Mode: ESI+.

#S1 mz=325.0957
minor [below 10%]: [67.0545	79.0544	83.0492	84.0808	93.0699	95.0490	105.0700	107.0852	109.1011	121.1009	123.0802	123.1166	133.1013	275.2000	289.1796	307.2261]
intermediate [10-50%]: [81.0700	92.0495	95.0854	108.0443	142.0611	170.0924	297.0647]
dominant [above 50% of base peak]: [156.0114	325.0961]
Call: C13H17N4O4S+; most likely C13H16N4O4S as [M+H]+. No structure assigned. Likely class: Benzene and substituted derivatives. Elutes at 4.1 min.
Possible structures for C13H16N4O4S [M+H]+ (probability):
- CCOc1nc(NS(=O)(=O)c2ccc(N)cc2)cc(OC)n1 (in silico) (9%)
- CCOc1cc(NS(=O)(=O)c2ccc(N)cc2)nc(OC)n1 (in silico) (5%)
- CCOc1cc(OC)nc(NS(=O)(=O)c2ccc(N)cc2)n1 (in silico) (3%)
- something else (83%)
Assigned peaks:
- 325.0961 = precursor
- 297.0647 = C11H13N4O4S+ loss of C2H4
- 170.0924 = C7H12N3O2+
- 156.0114 = C6H6NO2S+
- 142.0611 = C5H8N3O2+
- 133.1013 = C10H13+
- 123.1166 = C9H15+
- 121.1009 = C9H13+
- 109.1011 = C8H13+
- 108.0443 = C6H6NO+
- 107.0852 = C8H11+
- 105.0700 = C8H9+
- 95.0854 = C7H11+
- 93.0699 = C7H9+
- 92.0495 = C6H6N+
- 84.0808 = C5H10N+
- 83.0492 = C5H7O+
- 81.0700 = C6H9+
- 79.0544 = C6H7+
- 67.0545 = C5H7+

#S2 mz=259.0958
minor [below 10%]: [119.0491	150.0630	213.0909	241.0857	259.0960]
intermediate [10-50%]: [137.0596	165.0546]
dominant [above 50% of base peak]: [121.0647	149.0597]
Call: Best structure, with high confidence: O-Desmethylangolensin, CC(C(=O)c1ccc(O)cc1O)c1ccc(O)cc1 (C15H14O4, [M+H]+). Likely class: Stilbenes. Elutes at 4.4 min.
Possible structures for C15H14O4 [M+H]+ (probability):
- O-Desmethylangolensin, CC(C(=O)c1ccc(O)cc1O)c1ccc(O)cc1 (97%)
- something else (3%)
Assigned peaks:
- 259.0960 = precursor
- 213.0909 = C14H13O2+ loss of CH2O2
- 165.0546 = C9H9O3+ from *C(C)C(=O)c1ccc(O)cc1O
- 149.0597 = C9H9O2+ from *C(=O)C(C)c1ccc(O)cc1
- 137.0596 = C8H9O2+
- 121.0647 = C8H9O+ from *C(C)c1ccc(O)cc1
- 119.0491 = C8H7O+

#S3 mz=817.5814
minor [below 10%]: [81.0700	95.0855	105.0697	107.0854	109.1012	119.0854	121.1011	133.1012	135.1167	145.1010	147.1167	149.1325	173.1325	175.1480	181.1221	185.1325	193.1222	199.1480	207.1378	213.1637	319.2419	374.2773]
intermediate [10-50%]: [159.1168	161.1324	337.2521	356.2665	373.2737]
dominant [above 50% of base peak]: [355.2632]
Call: The ion is C48H81O10+. Likely class: Steroids and steroid derivatives. Elutes at 4.6 min.
Possible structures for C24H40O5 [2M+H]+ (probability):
- Muricholic acid, CC(CCC(=O)O)C1CCC2C3C(O)C(O)C4CC(O)CCC4(C)C3CCC12C (30%)
- something else (70%)
Assigned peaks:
- 373.2737 = C24H37O3+
- 355.2632 = C24H35O2+
- 337.2521 = C24H33O+
- 319.2419 = C24H31+
- 213.1637 = C16H21+
- 199.1480 = C15H19+
- 193.1222 = C12H17O2+
- 175.1480 = C13H19+
- 173.1325 = C13H17+
- 161.1324 = C12H17+
- 159.1168 = C12H15+
- 149.1325 = C11H17+
- 147.1167 = C11H15+
- 145.1010 = C11H13+
- 135.1167 = C10H15+
- 133.1012 = C10H13+
- 121.1011 = C9H13+
- 109.1012 = C8H13+
- 81.0700 = C6H9+

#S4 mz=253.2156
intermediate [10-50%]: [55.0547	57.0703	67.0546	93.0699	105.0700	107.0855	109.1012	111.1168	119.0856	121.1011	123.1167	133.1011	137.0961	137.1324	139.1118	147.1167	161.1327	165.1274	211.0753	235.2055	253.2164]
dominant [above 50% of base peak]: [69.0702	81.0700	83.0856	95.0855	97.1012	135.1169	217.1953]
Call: The ion is C16H29O2+. Likely class: Fatty Acyls. Elutes at 4.6 min.
Assigned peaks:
- 253.2164 = precursor
- 235.2055 = C16H27O+ loss of H2O
- 217.1953 = C16H25+ loss of 2 H2O
- 165.1274 = C11H17O+ loss of C5H12O
- 139.1118 = C9H15O+
- 137.1324 = C10H17+
- 137.0961 = C9H13O+
- 135.1169 = C10H15+
- 133.1011 = C10H13+
- 123.1167 = C9H15+
- 121.1011 = C9H13+
- 119.0856 = C9H11+
- 111.1168 = C8H15+
- 109.1012 = C8H13+
- 107.0855 = C8H11+
- 105.0700 = C8H9+
- 97.1012 = C7H13+
- 95.0855 = C7H11+
- 93.0699 = C7H9+
- 83.0856 = C6H11+
- 81.0700 = C6H9+
- 69.0702 = C5H9+
- 67.0546 = C5H7+
- 57.0703 = C4H9+
- 55.0547 = C4H7+

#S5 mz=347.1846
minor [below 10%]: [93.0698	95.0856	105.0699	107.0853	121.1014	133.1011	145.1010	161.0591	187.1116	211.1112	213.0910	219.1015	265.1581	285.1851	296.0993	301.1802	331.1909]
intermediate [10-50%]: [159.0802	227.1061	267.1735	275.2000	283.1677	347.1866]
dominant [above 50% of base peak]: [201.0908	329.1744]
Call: The ion is C20H27O5+. Elutes at 4.0 min.
Assigned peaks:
- 347.1866 = precursor
- 329.1744 = C20H25O4+ loss of H2O
- 285.1851 = C19H25O2+ loss of CH2O3
- 275.2000 = C18H27O2+ loss of C2O3
- 267.1735 = C19H23O+ loss of CH4O4
- 265.1581 = C19H21O+ loss of CH6O4
- 227.1061 = C15H15O2+
- 219.1015 = C13H15O3+
- 213.0910 = C14H13O2+
- 211.1112 = C15H15O+
- 201.0908 = C13H13O2+
- 187.1116 = C13H15O+
- 161.0591 = C10H9O2+
- 159.0802 = C11H11O+
- 145.1010 = C11H13+
- 133.1011 = C10H13+
- 107.0853 = C8H11+
- 105.0699 = C8H9+
- 95.0856 = C7H11+
- 93.0698 = C7H9+

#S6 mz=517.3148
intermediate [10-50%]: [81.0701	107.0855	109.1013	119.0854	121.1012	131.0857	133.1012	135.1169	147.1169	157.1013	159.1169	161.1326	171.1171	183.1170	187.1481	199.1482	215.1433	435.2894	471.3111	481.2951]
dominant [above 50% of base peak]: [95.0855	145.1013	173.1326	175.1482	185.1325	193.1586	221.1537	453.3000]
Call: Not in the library, but it fragments like ilexgeninA (CC1CCC2(C(=O)O)CCC3(C)C(=CCC4C5(C)CCC(O)C(C)(C(=O)O)C5CCC43C)C2C1(C)O) offset by +13.9793 = +O -H2. 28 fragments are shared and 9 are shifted. Likely C30H44O7, observed as [M+H]+. Most simply CH2 oxidized to a carbonyl, position undetermined. The link is tentative. Elutes at 4.6 min.
Assigned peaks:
- 481.2951 = C30H41O5+ loss of 2 H2O
- 453.3000 = C29H41O4+ loss of CH2O2 + H2O
- 435.2894 = C29H39O3+ loss of CH6O4
- 221.1537 = C14H21O2+
- 215.1433 = C15H19O+
- 199.1482 = C15H19+
- 193.1586 = C13H21O+
- 187.1481 = C14H19+
- 185.1325 = C14H17+
- 175.1482 = C13H19+
- 173.1326 = C13H17+
- 171.1171 = C13H15+
- 161.1326 = C12H17+
- 159.1169 = C12H15+
- 157.1013 = C12H13+
- 147.1169 = C11H15+
- 145.1013 = C11H13+
- 135.1169 = C10H15+
- 133.1012 = C10H13+
- 131.0857 = C10H11+
- 121.1012 = C9H13+
- 119.0854 = C9H11+
- 109.1013 = C8H13+
- 107.0855 = C8H11+
- 95.0855 = C7H11+
- 81.0701 = C6H9+

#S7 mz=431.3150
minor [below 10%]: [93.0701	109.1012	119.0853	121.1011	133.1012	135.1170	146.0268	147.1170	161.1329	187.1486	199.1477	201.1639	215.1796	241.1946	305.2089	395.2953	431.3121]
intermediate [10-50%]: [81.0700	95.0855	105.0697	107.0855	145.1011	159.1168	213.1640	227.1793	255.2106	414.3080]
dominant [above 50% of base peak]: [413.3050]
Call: The ion is C27H43O4+. Likely class: Steroids and steroid derivatives. Elutes at 4.4 min.
Assigned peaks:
- 431.3121 = precursor
- 413.3050 = C27H41O3+ loss of H2O
- 395.2953 = C27H39O2+ loss of 2 H2O
- 255.2106 = C19H27+
- 241.1946 = C18H25+
- 227.1793 = C17H23+
- 215.1796 = C16H23+
- 213.1640 = C16H21+
- 201.1639 = C15H21+
- 199.1477 = C15H19+
- 187.1486 = C14H19+
- 161.1329 = C12H17+
- 159.1168 = C12H15+
- 147.1170 = C11H15+
- 145.1011 = C11H13+
- 135.1170 = C10H15+
- 133.1012 = C10H13+
- 121.1011 = C9H13+
- 119.0853 = C9H11+
- 109.1012 = C8H13+
- 107.0855 = C8H11+
- 105.0697 = C8H9+
- 95.0855 = C7H11+
- 93.0701 = C7H9+
- 81.0700 = C6H9+

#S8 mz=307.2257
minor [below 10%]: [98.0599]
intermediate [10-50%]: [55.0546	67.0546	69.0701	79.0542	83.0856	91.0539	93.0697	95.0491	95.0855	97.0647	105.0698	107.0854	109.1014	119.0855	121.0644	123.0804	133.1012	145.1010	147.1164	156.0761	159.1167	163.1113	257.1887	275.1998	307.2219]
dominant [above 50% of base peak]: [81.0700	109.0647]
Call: The ion is C19H31O3+. Elutes at 4.1 min.
Assigned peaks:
- 275.1998 = C18H27O2+ loss of CH4O
- 163.1113 = C11H15O+
- 159.1167 = C12H15+
- 147.1164 = C11H15+
- 145.1010 = C11H13+
- 133.1012 = C10H13+
- 123.0804 = C8H11O+
- 121.0644 = C8H9O+
- 119.0855 = C9H11+
- 109.1014 = C8H13+
- 109.0647 = C7H9O+
- 107.0854 = C8H11+
- 105.0698 = C8H9+
- 97.0647 = C6H9O+
- 95.0855 = C7H11+
- 95.0491 = C6H7O+
- 93.0697 = C7H9+
- 91.0539 = C7H7+
- 83.0856 = C6H11+
- 81.0700 = C6H9+
- 79.0542 = C6H7+
- 69.0701 = C5H9+
- 67.0546 = C5H7+
- 55.0546 = C4H7+

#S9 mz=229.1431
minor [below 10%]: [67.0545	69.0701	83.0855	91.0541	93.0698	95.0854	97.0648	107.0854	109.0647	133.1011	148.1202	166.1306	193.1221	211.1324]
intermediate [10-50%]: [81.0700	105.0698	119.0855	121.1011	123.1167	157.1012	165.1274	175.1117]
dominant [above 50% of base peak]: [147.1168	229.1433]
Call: Lipid FA 12:2;O2 (C12H20O4, [M+H]+), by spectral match. Elutes at 4.1 min.
Assigned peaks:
- 229.1433 = precursor
- 193.1221 = C12H17O2+ loss of 2 H2O
- 175.1117 = C12H15O+ loss of 3 H2O
- 165.1274 = C11H17O+ loss of CH2O2 + H2O
- 157.1012 = C12H13+ loss of H8O4
- 147.1168 = C11H15+ loss of CH6O4
- 133.1011 = C10H13+ loss of C2H8O4
- 123.1167 = C9H15+
- 121.1011 = C9H13+
- 119.0855 = C9H11+
- 109.0647 = C7H9O+
- 107.0854 = C8H11+
- 105.0698 = C8H9+
- 97.0648 = C6H9O+
- 95.0854 = C7H11+
- 93.0698 = C7H9+
- 91.0541 = C7H7+
- 83.0855 = C6H11+
- 81.0700 = C6H9+
- 69.0701 = C5H9+
- 67.0545 = C5H7+

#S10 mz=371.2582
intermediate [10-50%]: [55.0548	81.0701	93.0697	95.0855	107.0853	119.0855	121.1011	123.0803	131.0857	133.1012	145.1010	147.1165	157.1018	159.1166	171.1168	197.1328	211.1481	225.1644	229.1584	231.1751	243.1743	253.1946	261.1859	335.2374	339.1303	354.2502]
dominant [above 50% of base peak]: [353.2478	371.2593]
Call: Precursor ion composition C24H35O3+; no structure assigned. Elutes at 4.1 min.
Assigned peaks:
- 371.2593 = precursor
- 353.2478 = C24H33O2+ loss of H2O
- 335.2374 = C24H31O+ loss of 2 H2O
- 261.1859 = C17H25O2+
- 253.1946 = C19H25+
- 243.1743 = C17H23O+
- 231.1751 = C16H23O+
- 229.1584 = C16H21O+
- 225.1644 = C17H21+
- 211.1481 = C16H19+
- 197.1328 = C15H17+
- 171.1168 = C13H15+
- 159.1166 = C12H15+
- 157.1018 = C12H13+
- 147.1165 = C11H15+
- 145.1010 = C11H13+
- 133.1012 = C10H13+
- 131.0857 = C10H11+
- 123.0803 = C8H11O+
- 121.1011 = C9H13+
- 119.0855 = C9H11+
- 107.0853 = C8H11+
- 95.0855 = C7H11+
- 93.0697 = C7H9+
- 81.0701 = C6H9+
- 55.0548 = C4H7+

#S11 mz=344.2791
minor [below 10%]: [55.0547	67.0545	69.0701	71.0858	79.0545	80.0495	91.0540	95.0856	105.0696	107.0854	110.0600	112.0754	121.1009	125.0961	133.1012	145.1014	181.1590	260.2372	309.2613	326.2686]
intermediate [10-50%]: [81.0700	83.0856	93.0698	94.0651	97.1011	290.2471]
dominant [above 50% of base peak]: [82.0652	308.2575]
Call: The ion is C19H38NO4+. Elutes at 4.3 min.
Assigned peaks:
- 326.2686 = C19H36NO3+ loss of H2O
- 308.2575 = C19H34NO2+ loss of 2 H2O
- 290.2471 = C19H32NO+ loss of 3 H2O
- 260.2372 = C18H30N+ loss of CH8O4
- 181.1590 = C12H21O+
- 145.1014 = C11H13+
- 133.1012 = C10H13+
- 125.0961 = C8H13O+
- 121.1009 = C9H13+
- 112.0754 = C6H10NO+
- 110.0600 = C6H8NO+
- 107.0854 = C8H11+
- 105.0696 = C8H9+
- 97.1011 = C7H13+
- 95.0856 = C7H11+
- 94.0651 = C6H8N+
- 93.0698 = C7H9+
- 91.0540 = C7H7+
- 83.0856 = C6H11+
- 82.0652 = C5H8N+
- 81.0700 = C6H9+
- 80.0495 = C5H6N+
- 79.0545 = C6H7+
- 71.0858 = C5H11+
- 69.0701 = C5H9+
- 67.0545 = C5H7+
- 55.0547 = C4H7+

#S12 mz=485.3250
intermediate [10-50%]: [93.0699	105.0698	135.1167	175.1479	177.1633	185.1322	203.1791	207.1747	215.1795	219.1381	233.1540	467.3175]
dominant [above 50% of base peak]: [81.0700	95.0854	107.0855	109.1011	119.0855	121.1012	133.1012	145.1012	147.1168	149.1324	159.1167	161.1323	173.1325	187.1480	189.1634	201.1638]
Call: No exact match. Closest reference: Asiatic Acid, CC1CCC2(C(=O)O)CCC3(C)C(=CCC4C5(C)CC(O)C(O)C(C)(CO)C5CCC43C)C2C1C ([M+H-H2O]+ 471.3469), shifted by +13.9793 (+O -H2). 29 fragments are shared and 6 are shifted. Ion formula C30H45O5+. Most simply CH2 oxidized to a carbonyl, position undetermined. The formula is firmer than the structure. Elutes at 4.4 min.
Assigned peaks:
- 467.3175 = C30H43O4+ loss of H2O
- 233.1540 = C15H21O2+
- 219.1381 = C14H19O2+
- 215.1795 = C16H23+
- 203.1791 = C15H23+
- 201.1638 = C15H21+
- 189.1634 = C14H21+
- 187.1480 = C14H19+
- 177.1633 = C13H21+
- 175.1479 = C13H19+
- 173.1325 = C13H17+
- 161.1323 = C12H17+
- 159.1167 = C12H15+
- 149.1324 = C11H17+
- 147.1168 = C11H15+
- 145.1012 = C11H13+
- 135.1167 = C10H15+
- 133.1012 = C10H13+
- 121.1012 = C9H13+
- 119.0855 = C9H11+
- 109.1011 = C8H13+
- 107.0855 = C8H11+
- 105.0698 = C8H9+
- 95.0854 = C7H11+
- 93.0699 = C7H9+
- 81.0700 = C6H9+

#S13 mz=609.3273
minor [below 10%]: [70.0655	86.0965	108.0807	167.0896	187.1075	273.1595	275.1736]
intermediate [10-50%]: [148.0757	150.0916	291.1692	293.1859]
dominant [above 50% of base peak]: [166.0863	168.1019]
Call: The ion is C33H45N4O7+. Likely class: Tetrapyrroles and derivatives. Elutes at 4.5 min.
Assigned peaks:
- 293.1859 = C16H25N2O3+
- 291.1692 = C16H23N2O3+
- 273.1595 = C16H21N2O2+
- 187.1075 = C8H15N2O3+
- 168.1019 = C9H14NO2+
- 166.0863 = C9H12NO2+
- 150.0916 = C9H12NO+
- 148.0757 = C9H10NO+
- 108.0807 = C7H10N+
- 86.0965 = C5H12N+
- 70.0655 = C4H8N+

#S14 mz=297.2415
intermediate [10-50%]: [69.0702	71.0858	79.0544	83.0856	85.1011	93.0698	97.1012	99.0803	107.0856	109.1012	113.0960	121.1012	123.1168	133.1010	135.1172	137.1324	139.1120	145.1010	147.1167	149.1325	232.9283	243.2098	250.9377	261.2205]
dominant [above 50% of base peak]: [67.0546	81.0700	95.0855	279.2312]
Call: The ion is C18H33O3+. Elutes at 4.6 min.
Assigned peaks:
- 279.2312 = C18H31O2+ loss of H2O
- 261.2205 = C18H29O+ loss of 2 H2O
- 243.2098 = C18H27+ loss of 3 H2O
- 149.1325 = C11H17+
- 147.1167 = C11H15+
- 145.1010 = C11H13+
- 139.1120 = C9H15O+
- 137.1324 = C10H17+
- 135.1172 = C10H15+
- 133.1010 = C10H13+
- 123.1168 = C9H15+
- 121.1012 = C9H13+
- 113.0960 = C7H13O+
- 109.1012 = C8H13+
- 107.0856 = C8H11+
- 99.0803 = C6H11O+
- 97.1012 = C7H13+
- 95.0855 = C7H11+
- 93.0698 = C7H9+
- 85.1011 = C6H13+
- 83.0856 = C6H11+
- 81.0700 = C6H9+
- 79.0544 = C6H7+
- 71.0858 = C5H11+
- 69.0702 = C5H9+
- 67.0546 = C5H7+

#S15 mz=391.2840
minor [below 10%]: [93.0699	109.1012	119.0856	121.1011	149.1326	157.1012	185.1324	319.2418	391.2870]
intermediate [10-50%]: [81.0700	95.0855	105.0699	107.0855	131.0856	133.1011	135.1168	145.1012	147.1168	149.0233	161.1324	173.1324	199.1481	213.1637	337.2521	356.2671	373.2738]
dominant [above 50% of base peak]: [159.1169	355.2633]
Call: C24H39O4+; most likely C24H38O4 as [M+H]+. No structure assigned. Likely class: Steroids and steroid derivatives. Elutes at 4.7 min.
Possible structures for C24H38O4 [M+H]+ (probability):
- CC(CCC(=O)O)C1CCC2C3CC(=O)C4CC(O)CCC4(C)C3CCC12C (9%)
- 3beta,7beta-Dihydroxychol-5-en-24-oic Acid, CC(CCC(=O)O)C1CCC2C3C(O)C=C4CC(O)CCC4(C)C3CCC12C (5%)
- something else (86%)
Assigned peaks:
- 391.2870 = precursor
- 373.2738 = C24H37O3+ loss of H2O
- 355.2633 = C24H35O2+ loss of 2 H2O
- 337.2521 = C24H33O+ loss of 3 H2O
- 319.2418 = C24H31+ loss of H8O4
- 213.1637 = C16H21+
- 199.1481 = C15H19+
- 185.1324 = C14H17+
- 173.1324 = C13H17+
- 161.1324 = C12H17+
- 159.1169 = C12H15+
- 157.1012 = C12H13+
- 149.1326 = C11H17+
- 149.0233 = C8H5O3+
- 147.1168 = C11H15+
- 145.1012 = C11H13+
- 135.1168 = C10H15+
- 133.1011 = C10H13+
- 131.0856 = C10H11+
- 121.1011 = C9H13+
- 119.0856 = C9H11+
- 109.1012 = C8H13+
- 107.0855 = C8H11+
- 105.0699 = C8H9+
- 95.0855 = C7H11+
- 93.0699 = C7H9+
- 81.0700 = C6H9+

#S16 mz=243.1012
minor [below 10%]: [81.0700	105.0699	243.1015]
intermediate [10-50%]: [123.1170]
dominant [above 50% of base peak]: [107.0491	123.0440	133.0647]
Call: Neutral formula C15H14O3 ([M+H]+); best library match Equol, SMILES Oc1ccc(C2COc3cc(O)ccc3C2)cc1. (Isoflavonoids). Elutes at 4.2 min.
Assigned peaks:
- 243.1015 = precursor
- 133.0647 = C9H9O+
- 123.0440 = C7H7O2+
- 107.0491 = C7H7O+ hydroxybenzyl
- 105.0699 = C8H9+
- 81.0700 = C6H9+

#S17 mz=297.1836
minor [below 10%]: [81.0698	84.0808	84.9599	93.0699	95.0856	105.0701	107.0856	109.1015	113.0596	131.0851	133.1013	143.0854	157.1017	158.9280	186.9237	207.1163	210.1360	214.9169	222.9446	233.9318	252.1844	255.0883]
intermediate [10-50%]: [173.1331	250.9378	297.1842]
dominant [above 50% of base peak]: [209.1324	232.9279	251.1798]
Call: The ion is C20H25O2+. Elutes at 4.1 min.
Possible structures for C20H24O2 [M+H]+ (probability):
- CC(C)c1ccc2c(c1)CCC1C3=C(CCC21C)C(=O)OC3 (29%)
- something else (71%)
Assigned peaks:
- 297.1842 = precursor
- 251.1798 = C19H23+ loss of CH2O2
- 209.1324 = C16H17+ loss of C4H8O2
- 207.1163 = C16H15+ loss of C4H10O2
- 173.1331 = C13H17+
- 157.1017 = C12H13+
- 143.0854 = C11H11+
- 133.1013 = C10H13+
- 131.0851 = C10H11+
- 113.0596 = C6H9O2+
- 109.1015 = C8H13+
- 107.0856 = C8H11+
- 105.0701 = C8H9+
- 95.0856 = C7H11+
- 93.0699 = C7H9+
- 81.0698 = C6H9+

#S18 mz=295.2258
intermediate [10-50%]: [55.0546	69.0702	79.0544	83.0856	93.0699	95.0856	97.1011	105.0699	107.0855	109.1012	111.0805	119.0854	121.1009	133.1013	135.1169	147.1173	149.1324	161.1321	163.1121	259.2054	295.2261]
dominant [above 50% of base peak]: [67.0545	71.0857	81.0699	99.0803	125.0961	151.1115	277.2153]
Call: The ion is C18H31O3+. Elutes at 4.4 min.
Assigned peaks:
- 295.2261 = precursor
- 277.2153 = C18H29O2+ loss of H2O
- 259.2054 = C18H27O+ loss of 2 H2O
- 163.1121 = C11H15O+
- 161.1321 = C12H17+
- 151.1115 = C10H15O+
- 149.1324 = C11H17+
- 147.1173 = C11H15+
- 135.1169 = C10H15+
- 133.1013 = C10H13+
- 125.0961 = C8H13O+
- 121.1009 = C9H13+
- 119.0854 = C9H11+
- 111.0805 = C7H11O+
- 109.1012 = C8H13+
- 107.0855 = C8H11+
- 105.0699 = C8H9+
- 99.0803 = C6H11O+
- 97.1011 = C7H13+
- 95.0856 = C7H11+
- 93.0699 = C7H9+
- 83.0856 = C6H11+
- 81.0699 = C6H9+
- 79.0544 = C6H7+
- 71.0857 = C5H11+
- 69.0702 = C5H9+
- 67.0545 = C5H7+
- 55.0546 = C4H7+

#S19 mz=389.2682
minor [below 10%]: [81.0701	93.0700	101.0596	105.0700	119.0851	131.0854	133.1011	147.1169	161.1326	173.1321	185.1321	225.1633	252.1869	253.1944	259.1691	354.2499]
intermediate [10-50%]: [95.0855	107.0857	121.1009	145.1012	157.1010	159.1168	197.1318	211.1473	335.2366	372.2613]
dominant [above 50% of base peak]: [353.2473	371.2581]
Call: The ion is C24H37O4+. Likely class: Steroids and steroid derivatives. Elutes at 4.2 min.
Assigned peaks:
- 371.2581 = C24H35O3+ loss of H2O
- 353.2473 = C24H33O2+ loss of 2 H2O
- 335.2366 = C24H31O+ loss of 3 H2O
- 259.1691 = C17H23O2+
- 253.1944 = C19H25+
- 225.1633 = C17H21+
- 211.1473 = C16H19+
- 197.1318 = C15H17+
- 185.1321 = C14H17+
- 173.1321 = C13H17+
- 161.1326 = C12H17+
- 159.1168 = C12H15+
- 157.1010 = C12H13+
- 147.1169 = C11H15+
- 145.1012 = C11H13+
- 133.1011 = C10H13+
- 131.0854 = C10H11+
- 121.1009 = C9H13+
- 119.0851 = C9H11+
- 107.0857 = C8H11+
- 105.0700 = C8H9+
- 101.0596 = C5H9O2+
- 95.0855 = C7H11+
- 93.0700 = C7H9+
- 81.0701 = C6H9+

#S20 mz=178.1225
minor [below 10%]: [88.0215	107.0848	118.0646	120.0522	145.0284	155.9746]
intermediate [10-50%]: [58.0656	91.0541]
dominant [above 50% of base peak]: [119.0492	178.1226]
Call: The ion is C11H16NO+. Elutes at 4.5 min.
Possible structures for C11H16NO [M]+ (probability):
- (3-formylphenyl)methyl-trimethylazanium, C[N+](C)(C)Cc1cccc(C=O)c1 (34%)
- (2-formylphenyl)methyl-trimethylazanium, C[N+](C)(C)Cc1ccccc1C=O (27%)
- trimethyl(phenacyl)azanium, C[N+](C)(C)CC(=O)c1ccccc1 (16%)
- (4-formylphenyl)methyl-trimethylazanium, C[N+](C)(C)Cc1ccc(C=O)cc1 (4%)
- something else (19%)
Assigned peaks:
- 178.1226 = precursor
- 119.0492 = C8H7O+ loss of C3H9N
- 91.0541 = C7H7+ loss of C4H9NO
- 58.0656 = C3H8N+

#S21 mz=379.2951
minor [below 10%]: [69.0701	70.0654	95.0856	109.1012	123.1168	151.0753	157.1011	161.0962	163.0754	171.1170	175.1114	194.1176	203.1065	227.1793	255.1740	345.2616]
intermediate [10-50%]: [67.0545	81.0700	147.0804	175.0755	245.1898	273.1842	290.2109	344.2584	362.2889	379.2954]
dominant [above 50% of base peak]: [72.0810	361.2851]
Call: C22H39N2O3+; most likely C22H38N2O3 as [M+H]+. No structure assigned. Elutes at 4.6 min.
Assigned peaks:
- 379.2954 = precursor
- 361.2851 = C22H37N2O2+ loss of H2O
- 344.2584 = C22H34NO2+ loss of H2O + NH3
- 290.2109 = C18H28NO2+ loss of C4H11NO
- 245.1898 = C17H25O+
- 175.1114 = C12H15O+
- 175.0755 = C11H11O2+
- 163.0754 = C10H11O2+
- 151.0753 = C9H11O2+
- 147.0804 = C10H11O+
- 123.1168 = C9H15+
- 109.1012 = C8H13+
- 95.0856 = C7H11+
- 81.0700 = C6H9+
- 72.0810 = C4H10N+
- 70.0654 = C4H8N+
- 69.0701 = C5H9+
- 67.0545 = C5H7+

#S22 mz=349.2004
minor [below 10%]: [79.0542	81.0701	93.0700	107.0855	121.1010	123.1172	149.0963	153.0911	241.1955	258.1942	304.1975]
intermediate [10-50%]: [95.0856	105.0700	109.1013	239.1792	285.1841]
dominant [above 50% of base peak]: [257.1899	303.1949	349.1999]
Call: C20H29O5+; most likely C20H28O5 as [M+H]+. No structure assigned. Elutes at 4.5 min.
Possible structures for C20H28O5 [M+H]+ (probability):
- Gibberellin A53, C=C1CC23CC1(O)CCC2C1(C)CCCC(C)(C(=O)O)C1C3C(=O)O (14%)
- C=C1C(=O)OC23CCC4C(C)(C(=O)O)CCCC4(C)C2CCC1(O)C3 (9%)
- something else (77%)
Assigned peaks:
- 349.1999 = precursor
- 303.1949 = C19H27O3+ loss of CH2O2
- 285.1841 = C19H25O2+ loss of CH2O2 + H2O
- 257.1899 = C18H25O+ loss of C2H4O4
- 239.1792 = C18H23+
- 153.0911 = C9H13O2+
- 149.0963 = C10H13O+
- 109.1013 = C8H13+
- 107.0855 = C8H11+
- 105.0700 = C8H9+
- 95.0856 = C7H11+
- 81.0701 = C6H9+
- 79.0542 = C6H7+

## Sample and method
Organism: Mus musculus
Acquired on: Q Exactive
Preparation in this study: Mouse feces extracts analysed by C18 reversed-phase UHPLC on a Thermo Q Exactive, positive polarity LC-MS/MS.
Material: feces
Genotype: wild type
Medium: normal chow diet
Dataset: SEED - Fpr1
